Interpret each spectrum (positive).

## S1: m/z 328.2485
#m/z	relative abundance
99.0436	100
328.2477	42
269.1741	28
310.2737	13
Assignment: Ion formula C18H34NO4+; adduct and structure open. Eluted at 8.5 min.
Fragment ions: 328.2477 = C18H34NO4+ (precursor); 269.1741 = C15H25O4+ loss of C3H9N; 99.0436 = C5H7O2+

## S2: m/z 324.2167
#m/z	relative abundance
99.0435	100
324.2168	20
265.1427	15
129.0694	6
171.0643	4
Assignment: Ion formula C18H30NO4+; adduct and structure open. Eluted at 7.9 min.
Fragment ions: 324.2168 = C18H30NO4+ (precursor); 265.1427 = C15H21O4+ loss of C3H9N; 171.0643 = C8H11O4+; 129.0694 = C10H9+; 99.0435 = C5H7O2+

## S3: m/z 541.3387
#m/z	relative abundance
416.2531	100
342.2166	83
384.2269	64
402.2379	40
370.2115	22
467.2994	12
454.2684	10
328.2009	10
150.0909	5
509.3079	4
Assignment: C30H45N4O5+; most likely C30H44N4O5 as [M+H]+. No structure assigned. Eluted at 8.2 min.
Fragment ions: 509.3079 = C29H41N4O4+ loss of CH4O; 467.2994 = C27H39N4O3+ loss of C3H6O2; 454.2684 = C26H36N3O4+ loss of C4H9NO; 416.2531 = C23H34N3O4+; 402.2379 = C22H32N3O4+; 384.2269 = C22H30N3O3+; 370.2115 = C21H28N3O3+; 342.2166 = C20H28N3O2+; 328.2009 = C19H26N3O2+; 150.0909 = C9H12NO+

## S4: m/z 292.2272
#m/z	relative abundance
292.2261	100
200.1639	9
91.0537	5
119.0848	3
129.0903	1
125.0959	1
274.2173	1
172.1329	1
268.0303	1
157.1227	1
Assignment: C18H30NO2+; most likely C18H29NO2 as [M+H]+. No structure assigned. Eluted at 7.6 min.
Fragment ions: 292.2261 = C18H30NO2+ (precursor); 200.1639 = C11H22NO2+ loss of C7H8; 172.1329 = C9H18NO2+; 129.0903 = C7H13O2+; 125.0959 = C8H13O+; 119.0848 = C9H11+; 91.0537 = C7H7+

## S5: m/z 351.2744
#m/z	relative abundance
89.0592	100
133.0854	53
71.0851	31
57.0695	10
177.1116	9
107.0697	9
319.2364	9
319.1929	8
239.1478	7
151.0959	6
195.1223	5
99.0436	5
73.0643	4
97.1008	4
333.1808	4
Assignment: C18H39O6+; most likely C18H38O6 as [M+H]+. No structure assigned. Eluted at 8.6 min.
Fragment ions: 239.1478 = C10H23O6+; 195.1223 = C8H19O5+; 177.1116 = C8H17O4+; 151.0959 = C6H15O4+; 133.0854 = C6H13O3+; 107.0697 = C4H11O3+; 99.0436 = C5H7O2+; 97.1008 = C7H13+; 89.0592 = C4H9O2+; 73.0643 = C4H9O+; 71.0851 = C5H11+; 57.0695 = C4H9+
Ranked candidates for C18H38O6 [M+H]+: 3,6,9,12,15-Pentaoxatricosan-1-ol, CCCCCCCCOCCOCCOCCOCCOCCO 0.50; CCCCCC(CC)OCCOCCOCCOCCOCCO 0.04; other 0.46

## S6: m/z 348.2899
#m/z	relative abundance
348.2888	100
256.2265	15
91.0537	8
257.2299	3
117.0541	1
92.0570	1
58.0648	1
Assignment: C22H38NO2+; most likely C22H38NO2 as [M]+. No structure assigned. Eluted at 8.5 min.
Fragment ions: 348.2888 = C22H38NO2+ (precursor); 256.2265 = C15H30NO2+ loss of C7H8; 91.0537 = C7H7+; 58.0648 = C3H8N+
Ranked candidates for C22H38NO2 [M]+: C[N+](C)(CCCCCCCCCCCCC(=O)O)Cc1ccccc1 (in silico) 0.16; Benzyl-(1-methoxycarbonyl-undecyl)-dimethyl-ammonium, CCCCCCCCCCC(C(=O)OC)[N+](C)(C)Cc1ccccc1 0.07; other 0.77

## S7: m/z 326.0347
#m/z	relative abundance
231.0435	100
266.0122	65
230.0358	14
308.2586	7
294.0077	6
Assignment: C15H14Cl2NO3+; most likely C15H13Cl2NO3 as [M+H]+. No structure assigned. Eluted at 8.5 min.
Fragment ions: 294.0077 = C14H10Cl2NO2+ loss of CH4O; 266.0122 = C13H10Cl2NO+ loss of C2H4O2; 231.0435 = C13H10ClNO+•; 230.0358 = C13H9ClNO+ loss of C2H5ClO2
Ranked candidates for C15H13Cl2NO3 [M+H]+: COC(=O)Cc1ccccc1Nc1c(Cl)cc(O)cc1Cl (in silico) 0.08; methyl 2-[2-(2,6-dichloroanilino)-5-hydroxyphenyl]acetate, COC(=O)Cc1cc(O)ccc1Nc1c(Cl)cccc1Cl (in silico) 0.04; COC(=O)Cc1ccccc1Nc1c(Cl)ccc(O)c1Cl (in silico) 0.04; other 0.84

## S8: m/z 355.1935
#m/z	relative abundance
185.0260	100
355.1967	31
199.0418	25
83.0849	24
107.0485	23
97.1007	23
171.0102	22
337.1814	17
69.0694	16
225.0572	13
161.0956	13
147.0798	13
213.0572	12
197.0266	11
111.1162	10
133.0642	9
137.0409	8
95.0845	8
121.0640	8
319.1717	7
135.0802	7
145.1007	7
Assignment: Best ion formula, uncertain: C19H31O4S+. Eluted at 7.2 min.
Fragment ions: 337.1814 = C19H29O3S+ loss of H2O; 319.1717 = C19H27O2S+ loss of 2 H2O; 225.0572 = C11H13O3S+; 213.0572 = C10H13O3S+; 199.0418 = C9H11O3S+; 197.0266 = C9H9O3S+; 185.0260 = C8H9O3S+; 171.0102 = C7H7O3S+; 161.0956 = C11H13O+; 147.0798 = C10H11O+; 145.1007 = C11H13+; 137.0409 = C8H9S+; 135.0802 = C9H11O+; 133.0642 = C9H9O+; 121.0640 = C8H9O+; 111.1162 = C8H15+; 107.0485 = C7H7O+; 97.1007 = C7H13+; 95.0845 = C7H11+; 83.0849 = C6H11+; 69.0694 = C5H9+

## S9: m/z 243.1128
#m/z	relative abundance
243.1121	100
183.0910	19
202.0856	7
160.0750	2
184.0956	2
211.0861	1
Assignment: Ion formula C14H15N2O2+; adduct and structure open. Eluted at 6.6 min.
Fragment ions: 243.1121 = C14H15N2O2+ (precursor); 211.0861 = C13H11N2O+ loss of CH4O; 202.0856 = C12H12NO2+ loss of C2H3N; 183.0910 = C12H11N2+ loss of C2H4O2; 160.0750 = C10H10NO+ loss of C4H5NO

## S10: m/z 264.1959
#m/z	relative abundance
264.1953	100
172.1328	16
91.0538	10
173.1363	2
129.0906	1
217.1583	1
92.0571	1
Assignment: Ion formula C16H26NO2+; adduct and structure open. Eluted at 6.9 min.
Fragment ions: 264.1953 = C16H26NO2+ (precursor); 217.1583 = C15H21O+ loss of CH5NO; 172.1328 = C9H18NO2+ loss of C7H8; 129.0906 = C7H13O2+; 91.0538 = C7H7+

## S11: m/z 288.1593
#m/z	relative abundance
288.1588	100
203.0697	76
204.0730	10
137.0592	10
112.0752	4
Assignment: Ion formula C17H22NO3+; adduct and structure open. Eluted at 7.0 min.
Fragment ions: 288.1588 = C17H22NO3+ (precursor); 203.0697 = C12H11O3+ loss of C5H11N; 137.0592 = C8H9O2+; 112.0752 = C6H10NO+

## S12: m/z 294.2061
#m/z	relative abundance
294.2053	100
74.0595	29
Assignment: C17H28NO3+; most likely C17H27NO3 as [M+H]+. No structure assigned. Eluted at 7.4 min.
Fragment ions: 294.2053 = C17H28NO3+ (precursor); 74.0595 = C3H8NO+
Ranked candidates for C17H27NO3 [M+H]+: C=C1CCCC2(C)CC3OC(=O)C(CNCCO)C3CC12 (in silico) 0.16; other 0.84

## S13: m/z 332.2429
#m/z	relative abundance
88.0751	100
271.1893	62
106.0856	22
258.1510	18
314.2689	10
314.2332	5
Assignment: C17H34NO5+; most likely C17H33NO5 as [M+H]+. No structure assigned. Eluted at 7.9 min.
Fragment ions: 271.1893 = C15H27O4+ loss of C2H7NO; 106.0856 = C4H12NO2+; 88.0751 = C4H10NO+
Ranked candidates for C17H33NO5 [M+H]+: O=C(O)CCCCCCCCCCCC(=O)OCCNCCO (in silico) 0.21; other 0.79

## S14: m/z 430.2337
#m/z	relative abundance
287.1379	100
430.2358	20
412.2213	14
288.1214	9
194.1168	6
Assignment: Ion formula C23H32N3O5+; adduct and structure open. Eluted at 6.5 min.
Fragment ions: 430.2358 = C23H32N3O5+ (precursor); 412.2213 = C23H30N3O4+ loss of H2O; 288.1214 = C16H18NO4+; 287.1379 = C16H19N2O3+; 194.1168 = C11H16NO2+

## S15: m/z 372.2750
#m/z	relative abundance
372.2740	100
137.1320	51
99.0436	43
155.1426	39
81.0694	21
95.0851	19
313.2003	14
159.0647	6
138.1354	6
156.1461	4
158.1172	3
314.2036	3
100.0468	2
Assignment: Ion formula C20H38NO5+; adduct and structure open. Eluted at 8.5 min.
Fragment ions: 372.2740 = C20H38NO5+ (precursor); 313.2003 = C17H29O5+ loss of C3H9N; 159.0647 = C7H11O4+; 158.1172 = C8H16NO2+; 155.1426 = C10H19O+; 137.1320 = C10H17+; 99.0436 = C5H7O2+; 95.0851 = C7H11+; 81.0694 = C6H9+

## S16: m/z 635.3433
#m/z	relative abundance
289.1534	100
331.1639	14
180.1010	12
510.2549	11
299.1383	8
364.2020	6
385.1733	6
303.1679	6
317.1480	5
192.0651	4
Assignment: C35H47N4O7+; most likely C35H46N4O7 as [M+H]+. No structure assigned. Eluted at 8.1 min.
Fragment ions: 385.1733 = C21H25N2O5+; 331.1639 = C18H23N2O4+; 317.1480 = C17H21N2O4+; 303.1679 = C17H23N2O3+; 299.1383 = C17H19N2O3+; 289.1534 = C16H21N2O3+; 192.0651 = C10H10NO3+; 180.1010 = C10H14NO2+

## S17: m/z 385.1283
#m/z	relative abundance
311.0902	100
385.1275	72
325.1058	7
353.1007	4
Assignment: C21H21O7+; most likely C21H20O7 as [M+H]+. No structure assigned. Eluted at 6.6 min.
Fragment ions: 385.1275 = C21H21O7+ (precursor); 353.1007 = C20H17O6+ loss of CH4O; 325.1058 = C19H17O5+ loss of C2H4O2; 311.0902 = C18H15O5+ loss of C3H6O2

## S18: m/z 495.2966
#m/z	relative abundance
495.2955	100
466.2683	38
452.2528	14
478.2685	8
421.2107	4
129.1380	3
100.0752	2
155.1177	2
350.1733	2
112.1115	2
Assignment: C28H39N4O4+; most likely C28H38N4O4 as [M+H]+. No structure assigned. Eluted at 6.7 min.
Fragment ions: 495.2955 = C28H39N4O4+ (precursor); 478.2685 = C28H36N3O4+ loss of NH3; 466.2683 = C27H36N3O4+ loss of CH3N; 452.2528 = C26H34N3O4+ loss of C2H5N; 421.2107 = C25H29N2O4+ loss of C3H10N2; 350.1733 = C22H24NO3+; 155.1177 = C8H15N2O+; 129.1380 = C7H17N2+; 112.1115 = C7H14N+; 100.0752 = C5H10NO+
Ranked candidates for C28H38N4O4 [M+H]+: O=C1CC2NCCCNCCCCN(CCCN1)C(=O)CCc1ccc(O)c(c1)Oc1ccc2cc1 (in silico) 0.18; other 0.82

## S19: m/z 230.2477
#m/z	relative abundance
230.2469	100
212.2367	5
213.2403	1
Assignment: C14H32NO+; most likely C14H31NO as [M+H]+. No structure assigned. Eluted at 7.3 min.
Fragment ions: 230.2469 = C14H32NO+ (precursor); 212.2367 = C14H30N+ loss of H2O

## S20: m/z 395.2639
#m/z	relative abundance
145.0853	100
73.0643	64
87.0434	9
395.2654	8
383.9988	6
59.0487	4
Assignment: Best ion formula, uncertain: C19H39O8+. Eluted at 7.0 min.
Fragment ions: 395.2654 = C19H39O8+ (precursor); 145.0853 = C7H13O3+; 87.0434 = C4H7O2+; 73.0643 = C4H9O+; 59.0487 = C3H7O+

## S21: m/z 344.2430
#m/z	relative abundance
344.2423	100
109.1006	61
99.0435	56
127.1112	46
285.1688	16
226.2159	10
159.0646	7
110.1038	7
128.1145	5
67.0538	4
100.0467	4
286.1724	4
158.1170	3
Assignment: Ion formula C18H34NO5+; adduct and structure open. Eluted at 7.8 min.
Fragment ions: 344.2423 = C18H34NO5+ (precursor); 285.1688 = C15H25O5+ loss of C3H9N; 226.2159 = C14H28NO+; 159.0646 = C7H11O4+; 158.1170 = C8H16NO2+; 127.1112 = C8H15O+; 109.1006 = C8H13+; 99.0435 = C5H7O2+; 67.0538 = C5H7+

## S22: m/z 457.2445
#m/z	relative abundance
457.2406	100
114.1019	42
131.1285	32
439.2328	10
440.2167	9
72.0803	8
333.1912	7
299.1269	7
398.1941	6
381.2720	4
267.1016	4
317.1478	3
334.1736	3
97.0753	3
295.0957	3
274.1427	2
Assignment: C24H33N4O5+; most likely C24H32N4O5 as [M+H]+. No structure assigned. Eluted at 7.0 min.
Fragment ions: 457.2406 = C24H33N4O5+ (precursor); 440.2167 = C24H30N3O5+ loss of NH3; 439.2328 = C24H31N4O4+ loss of H2O; 398.1941 = C23H28NO5+ loss of CH5N3; 334.1736 = C17H24N3O4+; 333.1912 = C17H25N4O3+; 317.1478 = C17H21N2O4+; 299.1269 = C18H19O4+; 295.0957 = C18H15O4+; 274.1427 = C16H20NO3+; 131.1285 = C5H15N4+; 114.1019 = C5H12N3+; 97.0753 = C5H9N2+; 72.0803 = C4H10N+

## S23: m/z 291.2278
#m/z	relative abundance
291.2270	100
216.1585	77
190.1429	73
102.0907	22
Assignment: C14H31N2O4+; most likely C14H30N2O4 as [M+H]+. No structure assigned. Eluted at 6.6 min.
Fragment ions: 291.2270 = C14H31N2O4+ (precursor); 216.1585 = C11H22NO3+ loss of C3H9NO; 190.1429 = C9H20NO3+; 102.0907 = C5H12NO+

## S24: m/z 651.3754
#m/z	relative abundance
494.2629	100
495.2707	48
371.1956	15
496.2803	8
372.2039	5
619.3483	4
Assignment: Not annotated. Eluted at 8.0 min.

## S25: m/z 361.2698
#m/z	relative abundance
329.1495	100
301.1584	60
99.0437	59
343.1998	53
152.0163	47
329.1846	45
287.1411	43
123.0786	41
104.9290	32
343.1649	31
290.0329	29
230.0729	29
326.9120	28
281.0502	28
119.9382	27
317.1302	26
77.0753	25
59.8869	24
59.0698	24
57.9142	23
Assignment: No confident match or formula. Eluted at 6.9 min.

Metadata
Source given for the study: environmental samples
MS platform: LTQ Orbitrap Elite
Sample: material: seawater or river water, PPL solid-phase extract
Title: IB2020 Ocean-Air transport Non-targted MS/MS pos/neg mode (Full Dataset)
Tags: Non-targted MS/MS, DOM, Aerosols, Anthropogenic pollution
